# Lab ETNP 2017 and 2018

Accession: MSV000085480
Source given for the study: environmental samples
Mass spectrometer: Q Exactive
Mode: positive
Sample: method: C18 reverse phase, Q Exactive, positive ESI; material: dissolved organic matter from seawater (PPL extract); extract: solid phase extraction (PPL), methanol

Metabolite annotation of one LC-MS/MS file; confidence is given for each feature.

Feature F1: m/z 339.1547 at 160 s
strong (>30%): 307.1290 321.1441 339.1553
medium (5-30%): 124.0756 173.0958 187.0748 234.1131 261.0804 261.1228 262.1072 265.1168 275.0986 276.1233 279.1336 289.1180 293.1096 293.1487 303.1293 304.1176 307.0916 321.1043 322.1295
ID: The ion is C16H23N2O6+. Estimated probability 0.98.
Fragment ions: 339.1553 precursor; 322.1295 C16H20NO6+; 321.1441 C16H21N2O5+; 307.1290 C15H19N2O5+; 304.1176 C16H18NO5+; 293.1487 C15H21N2O4+; 289.1180 C15H17N2O4+; 279.1336 C14H19N2O4+; 276.1233 C15H18NO4+; 262.1072 C14H16NO4+; 261.1228 C14H17N2O3+; 234.1131 C13H16NO3+; 187.0748 C12H11O2+; 173.0958 C12H13O+; 124.0756 C7H10NO+

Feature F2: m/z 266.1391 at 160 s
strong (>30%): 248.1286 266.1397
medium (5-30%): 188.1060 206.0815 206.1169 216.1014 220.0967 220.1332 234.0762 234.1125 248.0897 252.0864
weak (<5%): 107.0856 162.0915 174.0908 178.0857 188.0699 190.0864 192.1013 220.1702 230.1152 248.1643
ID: The ion is C14H20NO4+. Estimated probability 1.00.
Fragment ions: 266.1397 precursor; 248.1286 C14H18NO3+; 234.1125 C13H16NO3+; 220.1332 C13H18NO2+; 220.0967 C12H14NO3+; 216.1014 C13H14NO2+; 206.1169 C12H16NO2+; 206.0815 C11H12NO3+; 192.1013 C11H14NO2+

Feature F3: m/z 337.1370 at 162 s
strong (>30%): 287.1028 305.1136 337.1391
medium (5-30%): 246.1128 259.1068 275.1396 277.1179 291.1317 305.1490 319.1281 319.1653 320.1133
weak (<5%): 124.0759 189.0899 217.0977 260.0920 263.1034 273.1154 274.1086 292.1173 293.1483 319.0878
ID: The ion is C16H21N2O6+. Estimated probability 0.95.
Fragment ions: 337.1391 precursor; 320.1133 C16H18NO6+; 319.1281 C16H19N2O5+; 305.1136 C15H17N2O5+; 293.1483 C15H21N2O4+; 292.1173 C15H18NO5+; 287.1028 C15H15N2O4+; 277.1179 C14H17N2O4+; 275.1396 C15H19N2O3+; 274.1086 C15H16NO4+; 263.1034 C13H15N2O4+; 260.0920 C14H14NO4+; 259.1068 C14H15N2O3+; 246.1128 C14H16NO3+; 217.0977 C12H13N2O2+; 124.0759 C7H10NO+

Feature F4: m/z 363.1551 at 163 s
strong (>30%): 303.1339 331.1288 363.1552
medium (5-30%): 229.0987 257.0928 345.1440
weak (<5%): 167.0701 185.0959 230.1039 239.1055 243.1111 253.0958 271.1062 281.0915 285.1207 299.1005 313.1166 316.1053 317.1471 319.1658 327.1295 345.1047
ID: C18H23N2O6+; most likely C18H22N2O6 as [M+H]+. No structure assigned. Estimated probability 0.97.
Fragment ions: 363.1552 precursor; 345.1440 C18H21N2O5+; 331.1288 C17H19N2O5+; 303.1339 C16H19N2O4+; 257.0928 C14H13N2O3+

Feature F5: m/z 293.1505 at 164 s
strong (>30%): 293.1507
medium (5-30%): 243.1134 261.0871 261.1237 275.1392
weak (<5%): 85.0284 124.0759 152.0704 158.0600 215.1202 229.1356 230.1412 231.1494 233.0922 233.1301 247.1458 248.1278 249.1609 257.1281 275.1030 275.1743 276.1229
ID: The ion is C15H21N2O4+. Estimated probability 1.00.
Fragment ions: 293.1507 precursor; 276.1229 C15H18NO4+; 275.1392 C15H19N2O3+; 261.1237 C14H17N2O3+; 257.1281 C15H17N2O2+; 249.1609 C14H21N2O2+; 248.1278 C14H18NO3+; 243.1134 C14H15N2O2+; 233.0922 C12H13N2O3+; 231.1494 C14H19N2O+; 158.0600 C10H8NO+; 152.0704 C8H10NO2+; 124.0759 C7H10NO+; 85.0284 C4H5O2+

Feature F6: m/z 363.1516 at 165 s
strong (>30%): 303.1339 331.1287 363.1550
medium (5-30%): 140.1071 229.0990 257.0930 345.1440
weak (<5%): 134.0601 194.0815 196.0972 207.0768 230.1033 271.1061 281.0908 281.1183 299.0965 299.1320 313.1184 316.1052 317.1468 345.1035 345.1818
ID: Not annotated.

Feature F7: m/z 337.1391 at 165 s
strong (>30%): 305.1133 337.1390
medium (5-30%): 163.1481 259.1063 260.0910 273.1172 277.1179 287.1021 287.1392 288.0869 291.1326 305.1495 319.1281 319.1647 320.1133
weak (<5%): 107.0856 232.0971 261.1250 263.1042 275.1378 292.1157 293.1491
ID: Tentative composition C16H21N2O6+. Estimated probability 0.81.
Fragment ions: 337.1390 precursor; 320.1133 C16H18NO6+; 319.1281 C16H19N2O5+; 305.1133 C15H17N2O5+; 293.1491 C15H21N2O4+; 291.1326 C15H19N2O4+; 288.0869 C15H14NO5+; 287.1021 C15H15N2O4+; 277.1179 C14H17N2O4+; 275.1378 C15H19N2O3+; 260.0910 C14H14NO4+; 259.1063 C11H17NO6+•; 232.0971 C13H14NO3+; 163.1481 C12H19+; 107.0856 C8H11+

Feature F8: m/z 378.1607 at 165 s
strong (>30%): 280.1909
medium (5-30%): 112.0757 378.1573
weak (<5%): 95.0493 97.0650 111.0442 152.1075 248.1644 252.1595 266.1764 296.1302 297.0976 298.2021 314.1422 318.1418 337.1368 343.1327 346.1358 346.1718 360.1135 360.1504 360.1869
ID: No confident match or formula.

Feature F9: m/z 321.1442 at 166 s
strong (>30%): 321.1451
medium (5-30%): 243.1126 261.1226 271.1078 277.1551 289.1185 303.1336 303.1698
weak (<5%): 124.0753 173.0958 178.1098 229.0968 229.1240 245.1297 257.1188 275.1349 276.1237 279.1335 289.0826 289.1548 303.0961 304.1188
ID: The ion is C16H21N2O5+. Estimated probability 0.97.
Fragment ions: 321.1451 precursor; 304.1188 C16H18NO5+; 303.1336 C16H19N2O4+; 289.1185 C15H17N2O4+; 279.1335 C14H19N2O4+; 277.1551 C15H21N2O3+; 276.1237 C15H18NO4+; 271.1078 C15H15N2O3+; 261.1226 C14H17N2O3+; 245.1297 C14H17N2O2+; 243.1126 C14H15N2O2+; 229.0968 C13H13N2O2+; 173.0958 C12H13O+; 124.0753 C7H10NO+

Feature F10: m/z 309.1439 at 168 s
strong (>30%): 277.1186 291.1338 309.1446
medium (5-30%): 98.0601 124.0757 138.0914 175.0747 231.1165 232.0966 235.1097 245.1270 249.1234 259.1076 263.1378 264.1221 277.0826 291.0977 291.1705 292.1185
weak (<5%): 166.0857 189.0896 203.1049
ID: The ion is C15H21N2O5+. Estimated probability 0.99.
Fragment ions: 309.1446 precursor; 292.1185 C15H18NO5+; 291.1338 C15H19N2O4+; 277.1186 C14H17N2O4+; 264.1221 C14H18NO4+; 263.1378 C14H19N2O3+; 259.1076 C14H15N2O3+; 249.1234 C13H17N2O3+; 232.0966 C13H14NO3+; 175.0747 C11H11O2+; 166.0857 C9H12NO2+; 138.0914 C8H12NO+; 124.0757 C7H10NO+; 98.0601 C5H8NO+

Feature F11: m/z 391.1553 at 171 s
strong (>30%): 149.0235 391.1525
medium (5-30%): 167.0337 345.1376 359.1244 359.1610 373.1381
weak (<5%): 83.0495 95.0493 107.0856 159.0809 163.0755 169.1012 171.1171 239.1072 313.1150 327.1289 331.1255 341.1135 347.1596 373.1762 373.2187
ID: Not annotated.

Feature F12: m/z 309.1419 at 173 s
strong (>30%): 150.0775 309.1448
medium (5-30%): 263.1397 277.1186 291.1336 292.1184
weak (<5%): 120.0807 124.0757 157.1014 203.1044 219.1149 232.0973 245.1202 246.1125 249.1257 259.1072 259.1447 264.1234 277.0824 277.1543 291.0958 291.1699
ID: No annotation.

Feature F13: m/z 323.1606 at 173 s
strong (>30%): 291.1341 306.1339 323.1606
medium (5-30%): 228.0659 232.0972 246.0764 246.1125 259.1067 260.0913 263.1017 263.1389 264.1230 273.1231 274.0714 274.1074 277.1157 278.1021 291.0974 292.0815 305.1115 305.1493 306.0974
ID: Tentative composition C16H23N2O5+. Estimated probability 0.81.
Fragment ions: 323.1606 precursor; 306.1339 C16H20NO5+; 305.1493 C16H21N2O4+; 291.1341 C15H19N2O4+; 278.1021 C14H16NO5+; 274.1074 C15H16NO4+; 273.1231 C15H17N2O3+; 264.1230 C14H18NO4+; 263.1389 C14H19N2O3+; 263.1017 C13H15N2O4+; 260.0913 C14H14NO4+; 259.1067 C14H15N2O3+; 246.1125 C14H16NO3+; 246.0764 C13H12NO4+; 232.0972 C13H14NO3+; 228.0659 C13H10NO3+

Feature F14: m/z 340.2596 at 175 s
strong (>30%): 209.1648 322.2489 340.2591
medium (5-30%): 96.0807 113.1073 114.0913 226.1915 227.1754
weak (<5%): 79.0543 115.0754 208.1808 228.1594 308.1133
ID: The ion is C18H34N3O3+. Likely class: Lactams. Estimated probability 0.99.
Fragment ions: 340.2591 precursor; 322.2489 C18H32N3O2+; 227.1754 C12H23N2O2+; 226.1915 C12H24N3O+; 209.1648 C12H21N2O+; 114.0913 C6H12NO+; 113.1073 C6H13N2+; 96.0807 C6H10N+

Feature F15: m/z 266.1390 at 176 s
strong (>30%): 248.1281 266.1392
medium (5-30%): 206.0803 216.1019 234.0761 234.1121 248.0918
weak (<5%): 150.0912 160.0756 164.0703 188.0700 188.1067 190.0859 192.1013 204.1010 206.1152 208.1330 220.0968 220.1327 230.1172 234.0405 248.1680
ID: The ion is C14H20NO4+. Estimated probability 1.00.
Fragment ions: 266.1392 precursor; 248.1281 C14H18NO3+; 234.1121 C13H16NO3+; 220.1327 C13H18NO2+; 220.0968 C12H14NO3+; 216.1019 C13H14NO2+; 206.0803 C11H12NO3+

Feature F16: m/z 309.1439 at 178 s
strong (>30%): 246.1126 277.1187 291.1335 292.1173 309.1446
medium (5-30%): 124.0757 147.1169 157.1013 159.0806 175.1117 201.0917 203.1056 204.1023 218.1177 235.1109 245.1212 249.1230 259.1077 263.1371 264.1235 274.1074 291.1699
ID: The ion is C15H21N2O5+. Estimated probability 0.99.
Fragment ions: 309.1446 precursor; 292.1173 C15H18NO5+; 291.1335 C15H19N2O4+; 277.1187 C14H17N2O4+; 274.1074 C15H16NO4+; 264.1235 C14H18NO4+; 259.1077 C14H15N2O3+; 249.1230 C13H17N2O3+; 246.1126 C14H16NO3+; 218.1177 C13H16NO2+; 204.1023 C12H14NO2+; 201.0917 C13H13O2+; 175.1117 C12H15O+; 159.0806 C11H11O+; 157.1013 C12H13+; 147.1169 C11H15+; 124.0757 C7H10NO+

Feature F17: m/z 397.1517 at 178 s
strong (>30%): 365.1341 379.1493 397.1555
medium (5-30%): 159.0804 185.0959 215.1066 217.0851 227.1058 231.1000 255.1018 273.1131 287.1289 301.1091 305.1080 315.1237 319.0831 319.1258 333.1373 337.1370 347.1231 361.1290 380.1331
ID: No annotation.

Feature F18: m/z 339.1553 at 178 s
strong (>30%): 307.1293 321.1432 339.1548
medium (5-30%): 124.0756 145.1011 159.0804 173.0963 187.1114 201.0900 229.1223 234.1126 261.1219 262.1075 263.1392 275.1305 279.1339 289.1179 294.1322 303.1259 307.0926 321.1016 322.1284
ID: The ion is C16H23N2O6+. Estimated probability 0.98.
Fragment ions: 339.1548 precursor; 322.1284 C16H20NO6+; 321.1432 C16H21N2O5+; 307.1293 C15H19N2O5+; 294.1322 C15H20NO5+; 289.1179 C15H17N2O4+; 279.1339 C14H19N2O4+; 263.1392 C14H19N2O3+; 262.1075 C14H16NO4+; 234.1126 C13H16NO3+; 229.1223 C15H17O2+; 187.1114 C13H15O+; 173.0963 C12H13O+; 159.0804 C11H11O+; 145.1011 C11H13+; 124.0756 C7H10NO+

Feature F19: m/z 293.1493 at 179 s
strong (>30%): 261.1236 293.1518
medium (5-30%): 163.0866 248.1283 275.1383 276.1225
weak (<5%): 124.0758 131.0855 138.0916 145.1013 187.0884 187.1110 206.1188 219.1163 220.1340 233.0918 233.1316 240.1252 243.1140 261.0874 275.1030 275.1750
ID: No annotation.

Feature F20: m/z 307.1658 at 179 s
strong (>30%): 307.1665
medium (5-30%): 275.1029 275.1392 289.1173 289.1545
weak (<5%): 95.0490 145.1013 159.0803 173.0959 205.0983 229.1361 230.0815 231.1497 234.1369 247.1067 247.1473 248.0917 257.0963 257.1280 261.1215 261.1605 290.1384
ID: The ion is C16H23N2O4+. Estimated probability 0.99.
Fragment ions: 307.1665 precursor; 290.1384 C16H20NO4+; 289.1545 C16H21N2O3+; 275.1392 C15H19N2O3+; 261.1605 C15H21N2O2+; 257.1280 C15H17N2O2+; 248.0917 C13H14NO4+; 247.1067 C13H15N2O3+; 234.1369 C13H18N2O2+•; 231.1497 C14H19N2O+; 230.0815 C13H12NO3+; 205.0983 C11H13N2O2+; 173.0959 C12H13O+; 159.0803 C11H11O+; 145.1013 C11H13+; 95.0490 C6H7O+

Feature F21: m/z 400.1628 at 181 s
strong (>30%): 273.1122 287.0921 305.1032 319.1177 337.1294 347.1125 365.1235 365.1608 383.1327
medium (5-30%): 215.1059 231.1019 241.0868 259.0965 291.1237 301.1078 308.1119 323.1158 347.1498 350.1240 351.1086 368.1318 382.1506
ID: The ion is C18H26NO9+. Estimated probability 1.00.
Fragment ions: 383.1327 C18H23O9+; 382.1506 C18H24NO8+; 365.1235 C18H21O8+; 351.1086 C17H19O8+; 350.1240 C17H20NO7+; 347.1125 C18H19O7+; 337.1294 C17H21O7+; 319.1177 C17H19O6+; 308.1119 C15H18NO6+; 305.1032 C16H17O6+; 301.1078 C17H17O5+; 291.1237 C16H19O5+; 287.0921 C16H15O5+; 273.1122 C16H17O4+; 259.0965 C15H15O4+; 241.0868 C15H13O3+; 231.1019 C14H15O3+; 215.1059 C14H15O2+

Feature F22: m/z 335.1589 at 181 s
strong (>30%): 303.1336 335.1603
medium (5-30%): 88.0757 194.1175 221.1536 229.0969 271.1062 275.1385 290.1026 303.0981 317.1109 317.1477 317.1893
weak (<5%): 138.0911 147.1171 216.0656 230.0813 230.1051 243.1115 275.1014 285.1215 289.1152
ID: The ion is C17H23N2O5+. Estimated probability 0.98.
Fragment ions: 335.1603 precursor; 303.1336 C16H19N2O4+; 290.1026 C15H16NO5+; 275.1385 C15H19N2O3+; 275.1014 C14H15N2O4+; 230.0813 C13H12NO3+; 229.0969 C13H13N2O2+; 221.1536 C14H21O2+; 216.0656 C12H10NO3+; 194.1175 C11H16NO2+; 147.1171 C11H15+; 138.0911 C8H12NO+; 88.0757 C4H10NO+

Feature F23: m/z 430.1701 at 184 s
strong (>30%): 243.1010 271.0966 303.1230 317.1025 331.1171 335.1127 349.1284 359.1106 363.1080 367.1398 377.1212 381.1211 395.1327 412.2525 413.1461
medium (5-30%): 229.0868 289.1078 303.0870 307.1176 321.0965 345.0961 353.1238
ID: C19H28NO10+; most likely C19H24O10 as [M+NH4]+. No structure assigned. Estimated probability 0.92.
Fragment ions: 413.1461 C19H25O10+; 395.1327 C19H23O9+; 377.1212 C19H21O8+; 367.1398 C18H23O8+; 363.1080 C18H19O8+; 353.1238 C17H21O8+; 349.1284 C18H21O7+; 345.0961 C18H17O7+; 335.1127 C17H19O7+; 331.1171 C18H19O6+; 321.0965 C16H17O7+; 317.1025 C17H17O6+; 307.1176 C16H19O6+; 303.1230 C17H19O5+; 303.0870 C16H15O6+; 289.1078 C16H17O5+; 271.0966 C16H15O4+; 229.0868 C14H13O3+

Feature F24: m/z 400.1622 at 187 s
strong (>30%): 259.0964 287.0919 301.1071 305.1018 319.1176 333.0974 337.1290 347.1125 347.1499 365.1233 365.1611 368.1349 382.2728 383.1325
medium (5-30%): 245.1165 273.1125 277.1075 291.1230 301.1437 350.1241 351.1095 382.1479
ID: The ion is C18H26NO9+. Estimated probability 1.00.
Fragment ions: 383.1325 C18H23O9+; 382.1479 C18H24NO8+; 368.1349 C17H22NO8+; 365.1233 C18H21O8+; 350.1241 C17H20NO7+; 347.1125 C18H19O7+; 337.1290 C17H21O7+; 333.0974 C17H17O7+; 319.1176 C17H19O6+; 305.1018 C16H17O6+; 301.1071 C17H17O5+; 291.1230 C16H19O5+; 287.0919 C16H15O5+; 277.1075 C15H17O5+; 273.1125 C16H17O4+; 259.0964 C15H15O4+; 245.1165 C15H17O3+

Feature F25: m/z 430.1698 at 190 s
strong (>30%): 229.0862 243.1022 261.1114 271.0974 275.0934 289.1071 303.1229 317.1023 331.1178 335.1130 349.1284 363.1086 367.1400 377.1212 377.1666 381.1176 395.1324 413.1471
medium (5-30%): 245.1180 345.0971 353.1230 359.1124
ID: The ion is C19H28NO10+. Estimated probability 1.00.
Fragment ions: 395.1324 C19H23O9+; 381.1176 C18H21O9+; 377.1666 C16H27NO9+•; 367.1400 C18H23O8+; 363.1086 C18H19O8+; 359.1124 C19H19O7+; 353.1230 C17H21O8+; 349.1284 C18H21O7+; 345.0971 C18H17O7+; 335.1130 C17H19O7+; 331.1178 C18H19O6+; 317.1023 C17H17O6+; 303.1229 C17H19O5+; 289.1071 C16H17O5+; 271.0974 C16H15O4+; 261.1114 C15H17O4+; 245.1180 C15H17O3+; 229.0862 C14H13O3+
